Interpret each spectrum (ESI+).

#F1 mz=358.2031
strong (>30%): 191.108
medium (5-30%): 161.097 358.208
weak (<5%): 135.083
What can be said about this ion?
C21H24O4, seen as [M+NH4]+; assigned to Bisphenol A diglycidyl ether, CC(C)(c1ccc(OCC2CO2)cc1)c1ccc(OCC2CO2)cc1. Likely class: Benzene and substituted derivatives. Observed at 255 s.
Fragment ions: 191.108: C12H15O2+ from *C(C)(C)c1ccc(OCC2CO2)cc1; 161.097: C11H13O+
Candidates for C21H24O4 [M+NH4]+, with the chance of each: Bisphenol A diglycidyl ether, CC(C)(c1ccc(OCC2CO2)cc1)c1ccc(OCC2CO2)cc1: 0.90; other: 0.10

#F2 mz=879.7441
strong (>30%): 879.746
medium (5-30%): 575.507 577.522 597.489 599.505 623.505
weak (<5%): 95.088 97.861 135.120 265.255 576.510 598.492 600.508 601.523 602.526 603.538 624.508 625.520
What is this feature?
Likely formula C55H100O6 ([M+Na]+, ion C55H100NaO6+). Likely class: Glycerolipids. Observed at 1673 s.
Fragment ions: 879.746: C55H100NaO6+ (precursor); 623.505: C39H68NaO4+; 603.538: C39H71O4+; 601.523: C39H69O4+; 577.522: C37H69O4+; 575.507: C37H67O4+; 265.255: C18H33O+

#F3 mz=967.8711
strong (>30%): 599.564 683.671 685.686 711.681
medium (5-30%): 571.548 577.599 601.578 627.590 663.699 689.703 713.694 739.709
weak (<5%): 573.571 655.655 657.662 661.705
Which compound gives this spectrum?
Best ion formula, uncertain: C61H116NaO6+. Observed at 1803 s.
Fragment ions: 685.686: C45H90NaO2+; 601.578: C37H77O5+; 599.564: C37H75O5+; 571.548: C39H71O2+

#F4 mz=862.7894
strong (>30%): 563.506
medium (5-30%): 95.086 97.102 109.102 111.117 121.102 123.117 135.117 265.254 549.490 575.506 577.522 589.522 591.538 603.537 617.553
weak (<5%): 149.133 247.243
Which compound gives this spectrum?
Level 3: TG 51:2 | C54H100O6 | [M+NH4]+. Observed at 1677 s.
Fragment ions: 617.553: C40H73O4+; 603.537: C39H71O4+; 591.538: C38H71O4+; 589.522: C38H69O4+; 577.522: C37H69O4+; 575.506: C37H67O4+; 563.506: C36H67O4+; 549.490: C35H65O4+; 265.254: C18H33O+; 247.243: C18H31+; 149.133: C11H17+; 135.117: C10H15+; 123.117: C9H15+; 121.102: C9H13+; 111.117: C8H15+; 109.102: C8H13+; 97.102: C7H13+; 95.086: C7H11+

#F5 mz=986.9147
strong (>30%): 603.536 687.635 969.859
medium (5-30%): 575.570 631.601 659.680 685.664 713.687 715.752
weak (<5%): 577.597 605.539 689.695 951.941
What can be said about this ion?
Lipid: TG 60:3 (C63H116O6, [M+NH4]+). Observed at 1772 s.
Fragment ions: 603.536: C39H71O4+

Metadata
Organism: Homo sapiens
Instrument: LTQ Orbitrap Velos
Study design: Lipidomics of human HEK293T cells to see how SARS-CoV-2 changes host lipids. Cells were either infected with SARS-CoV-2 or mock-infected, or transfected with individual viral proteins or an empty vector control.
Material: cells
Time: 48 h
Treatment: viral protein orf7a plasmid
Strain: HEK293T
Project: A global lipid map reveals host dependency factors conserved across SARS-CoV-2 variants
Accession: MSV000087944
